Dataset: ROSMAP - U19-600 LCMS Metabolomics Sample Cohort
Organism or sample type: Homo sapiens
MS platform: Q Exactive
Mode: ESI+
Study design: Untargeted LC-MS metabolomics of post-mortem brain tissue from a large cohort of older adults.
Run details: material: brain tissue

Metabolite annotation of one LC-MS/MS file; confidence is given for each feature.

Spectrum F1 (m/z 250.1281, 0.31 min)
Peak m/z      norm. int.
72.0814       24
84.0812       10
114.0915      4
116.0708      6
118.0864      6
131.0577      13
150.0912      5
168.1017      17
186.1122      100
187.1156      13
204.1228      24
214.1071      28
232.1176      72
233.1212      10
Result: Likely formula C10H19NO6 ([M+H]+, ion C10H20NO6+). Likely class: Carboxylic acids and derivatives. Confidence 0.99.
Possible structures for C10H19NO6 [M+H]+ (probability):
- CC(C)C(NCC1(O)OCC(O)C1O)C(=O)O (in silico) (0.14)
- CC(C)C(NCC(=O)C(O)C(O)CO)C(=O)O (0.13)
- O=C(O)CCCCNCC1(O)OCC(O)C1O (0.04)
- something else (0.69)
Peaks:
- 72.0814 = C4H10N+ (loss of C6H10O6)
- 84.0812 = C5H10N+ (loss of C5H10O6)
- 114.0915 = C6H12NO+ (loss of C4H8O5)
- 116.0708 = C5H10NO2+ (loss of C5H10O4)
- 118.0864 = C5H12NO2+ (loss of C5H8O4)
- 150.0912 = C9H12NO+ (loss of CH8O5)
- 168.1017 = C9H14NO2+ (loss of CH6O4)
- 186.1122 = C9H16NO3+ (loss of CH2O2 + H2O)
- 204.1228 = C9H18NO4+ (loss of CH2O2)
- 214.1071 = C10H16NO4+ (loss of 2 H2O)
- 232.1176 = C10H18NO5+ (loss of H2O)

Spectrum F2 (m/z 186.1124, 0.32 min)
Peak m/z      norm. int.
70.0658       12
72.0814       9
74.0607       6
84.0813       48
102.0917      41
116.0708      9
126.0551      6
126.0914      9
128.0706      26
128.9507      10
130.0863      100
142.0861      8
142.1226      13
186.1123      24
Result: Composition C9H16NO3+; not identified further. Confidence 1.00.
Peaks:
- 70.0658 = C4H8N+ (loss of C5H8O3)
- 72.0814 = C4H10N+ (loss of C5H6O3)
- 74.0607 = C3H8NO+ (loss of C6H8O2)
- 84.0813 = C5H10N+ (loss of C4H6O3)
- 102.0917 = C5H12NO+ (loss of C4H4O2)
- 116.0708 = C5H10NO2+ (loss of C4H6O)
- 126.0551 = C6H8NO2+ (loss of C3H8O)
- 126.0914 = C7H12NO+ (loss of C2H4O2)
- 128.0706 = C6H10NO2+ (loss of C3H6O)
- 130.0863 = C6H12NO2+ (loss of C3H4O)
- 142.0861 = C7H12NO2+ (loss of C2H4O)
- 142.1226 = C8H16NO+ (loss of CO2)
- 186.1123 = C9H16NO3+ (precursor)

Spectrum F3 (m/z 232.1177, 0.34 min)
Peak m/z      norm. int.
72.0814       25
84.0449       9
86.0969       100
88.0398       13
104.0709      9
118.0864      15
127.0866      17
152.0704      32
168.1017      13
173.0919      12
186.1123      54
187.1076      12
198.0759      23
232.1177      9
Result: Composition C10H18NO5+; not identified further. Likely class: Carboxylic acids and derivatives. Confidence 1.00.
Peaks:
- 72.0814 = C4H10N+ (loss of C6H8O5)
- 84.0449 = C4H6NO+ (loss of C6H12O4)
- 86.0969 = C5H12N+ (loss of C5H6O5)
- 88.0398 = C3H6NO2+ (loss of C7H12O3)
- 104.0709 = C4H10NO2+ (loss of C6H8O3)
- 118.0864 = C5H12NO2+ (loss of C5H6O3)
- 152.0704 = C8H10NO2+ (loss of C2H8O3)
- 168.1017 = C9H14NO2+ (loss of CH2O2 + H2O)
- 186.1123 = C9H16NO3+ (loss of CH2O2)
- 198.0759 = C9H12NO4+ (loss of CH6O)
- 232.1177 = C10H18NO5+ (precursor)

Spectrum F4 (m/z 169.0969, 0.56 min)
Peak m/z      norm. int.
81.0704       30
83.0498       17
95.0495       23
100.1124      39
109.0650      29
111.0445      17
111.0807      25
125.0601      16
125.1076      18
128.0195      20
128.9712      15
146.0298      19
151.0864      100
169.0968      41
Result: Composition C8H13N2O2+; not identified further. Confidence 0.98.
Peaks:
- 81.0704 = C6H9+ (loss of C2H4N2O2)
- 83.0498 = C5H7O+ (loss of C3H6N2O)
- 95.0495 = C6H7O+ (loss of C2H6N2O)
- 109.0650 = C7H9O+ (loss of CH4N2O)
- 111.0445 = C6H7O2+ (loss of C2H6N2)
- 111.0807 = C7H11O+ (loss of CH2N2O)
- 125.0601 = C7H9O2+ (loss of CH4N2)
- 125.1076 = C7H13N2+ (loss of CO2)
- 151.0864 = C8H11N2O+ (loss of H2O)
- 169.0968 = C8H13N2O2+ (precursor)

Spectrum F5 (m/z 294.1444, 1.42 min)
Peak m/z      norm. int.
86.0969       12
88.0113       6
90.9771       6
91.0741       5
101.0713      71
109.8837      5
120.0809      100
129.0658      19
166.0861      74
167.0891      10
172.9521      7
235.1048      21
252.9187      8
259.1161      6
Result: Likely formula C14H19N3O4 ([M+H]+, ion C14H20N3O4+). Likely class: Carboxylic acids and derivatives. Confidence 0.97.
Peaks:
- 86.0969 = C5H12N+
- 101.0713 = C4H9N2O+ (loss of C10H11NO3)
- 120.0809 = C8H10N+ (loss of C6H10N2O4)
- 129.0658 = C5H9N2O2+ (loss of C9H11NO2)
- 166.0861 = C9H12NO2+ (loss of C5H8N2O2)

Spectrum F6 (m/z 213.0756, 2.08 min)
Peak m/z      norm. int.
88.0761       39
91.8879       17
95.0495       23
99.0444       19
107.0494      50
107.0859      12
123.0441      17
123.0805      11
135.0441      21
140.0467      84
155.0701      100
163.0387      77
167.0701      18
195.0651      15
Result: Likely formula C10H12O5 ([M+H]+, ion C10H13O5+). Confidence 0.96.
Possible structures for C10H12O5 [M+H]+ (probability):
- Danielone, COc1cc(C(=O)CO)cc(OC)c1O (0.52)
- 2-hydroxy-1-(3-hydroxy-2,4-dimethoxyphenyl)ethanone, COc1ccc(C(=O)CO)c(OC)c1O (0.03)
- something else (0.45)
Peaks:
- 95.0495 = C6H7O+ (loss of C4H6O4)
- 99.0444 = C5H7O2+ (loss of C5H6O3)
- 107.0494 = C7H7O+ (loss of C3H6O4)
- 107.0859 = C8H11+ (loss of C2H2O5)
- 123.0441 = C7H7O2+ (loss of C3H6O3)
- 123.0805 = C8H11O+ (loss of C2H2O4)
- 135.0441 = C8H7O2+ (loss of C2H6O3)
- 140.0467 = C7H8O3+•
- 155.0701 = C8H11O3+ (loss of C2H2O2)
- 163.0387 = C9H7O3+ (loss of CH6O2)
- 167.0701 = C9H11O3+ (loss of CH2O2)
- 195.0651 = C10H11O4+ (loss of H2O)

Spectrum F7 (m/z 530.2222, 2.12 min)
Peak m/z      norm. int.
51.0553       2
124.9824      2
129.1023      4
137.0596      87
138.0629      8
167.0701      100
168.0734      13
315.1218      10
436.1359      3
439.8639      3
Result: Likely formula C24H32O12 ([M+NH4]+, ion C24H36NO12+). Confidence 0.99.
Peaks:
- 137.0596 = C8H9O2+
- 167.0701 = C9H11O3+

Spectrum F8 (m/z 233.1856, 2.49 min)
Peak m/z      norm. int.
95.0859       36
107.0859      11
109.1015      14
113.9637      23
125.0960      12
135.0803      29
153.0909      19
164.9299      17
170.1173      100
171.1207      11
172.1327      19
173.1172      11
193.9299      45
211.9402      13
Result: Composition C11H25N2O3+; not identified further. Another ion of the same compound would help confirm this. Confidence 0.91.
Peaks:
- 95.0859 = C7H11+ (loss of C4H14N2O3)
- 107.0859 = C8H11+ (loss of C3H14N2O3)
- 109.1015 = C8H13+ (loss of C3H12N2O3)
- 125.0960 = C8H13O+ (loss of C3H12N2O2)
- 170.1173 = C9H16NO2+ (loss of C2H9NO)
- 172.1327 = C9H18NO2+ (loss of C2H7NO)
- 173.1172 = C9H17O3+ (loss of C2H8N2)

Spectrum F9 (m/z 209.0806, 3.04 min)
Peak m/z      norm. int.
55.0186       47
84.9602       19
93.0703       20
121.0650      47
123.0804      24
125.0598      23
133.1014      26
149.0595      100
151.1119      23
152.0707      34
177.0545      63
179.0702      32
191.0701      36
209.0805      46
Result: Composition C11H13O4+; not identified further. Confidence 1.00.
Peaks:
- 55.0186 = C3H3O+ (loss of C8H10O3)
- 93.0703 = C7H9+ (loss of C4H4O4)
- 121.0650 = C8H9O+ (loss of C3H4O3)
- 123.0804 = C8H11O+ (loss of C3H2O3)
- 125.0598 = C7H9O2+ (loss of C4H4O2)
- 149.0595 = C9H9O2+ (loss of C2H4O2)
- 177.0545 = C10H9O3+ (loss of CH4O)
- 179.0702 = C10H11O3+ (loss of CH2O)
- 191.0701 = C11H11O3+ (loss of H2O)
- 209.0805 = C11H13O4+ (precursor)

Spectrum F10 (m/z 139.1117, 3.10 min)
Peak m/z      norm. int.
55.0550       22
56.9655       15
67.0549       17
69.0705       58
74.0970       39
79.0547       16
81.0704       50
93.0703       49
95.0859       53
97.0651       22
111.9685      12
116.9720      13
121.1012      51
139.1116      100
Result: Composition C9H15O+; not identified further. Confidence 1.00.
Possible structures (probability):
- Trans,cis-2,6-Nonadienal, CCC=CCCC=CC=O as [M+H]+ (0.05)
- 4-Hydroxynonenal, CCCCCC(O)C=CC=O as [M+H-H2O]+ (0.05)
- 2-prop-2-enylcyclohexan-1-one, C=CCC1CCCCC1=O as [M+H]+ (0.03)
- something else (0.87)
Peaks:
- 55.0550 = C4H7+ (loss of C5H8O)
- 67.0549 = C5H7+ (loss of C4H8O)
- 69.0705 = C5H9+ (loss of C4H6O)
- 79.0547 = C6H7+ (loss of C3H8O)
- 81.0704 = C6H9+ (loss of C3H6O)
- 93.0703 = C7H9+ (loss of C2H6O)
- 95.0859 = C7H11+ (loss of C2H4O)
- 97.0651 = C6H9O+ (loss of C3H6)
- 121.1012 = C9H13+ (loss of H2O)
- 139.1116 = C9H15O+ (precursor)

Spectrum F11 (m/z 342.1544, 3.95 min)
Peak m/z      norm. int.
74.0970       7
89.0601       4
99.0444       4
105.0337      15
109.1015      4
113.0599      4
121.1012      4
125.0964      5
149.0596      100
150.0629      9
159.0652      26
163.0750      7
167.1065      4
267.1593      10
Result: Likely formula C16H20O7 ([M+NH4]+, ion C16H24NO7+). Confidence 0.95.
Peaks:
- 89.0601 = C4H9O2+
- 99.0444 = C5H7O2+
- 105.0337 = C7H5O+
- 121.1012 = C9H13+
- 125.0964 = C8H13O+
- 149.0596 = C9H9O2+ (loss of C7H15NO5)
- 159.0652 = C7H11O4+ (loss of C9H13NO3)
- 163.0750 = C10H11O2+ (loss of C6H13NO5)
- 167.1065 = C10H15O2+ (loss of C6H9NO5)
- 267.1593 = C15H23O4+ (loss of CHNO3)
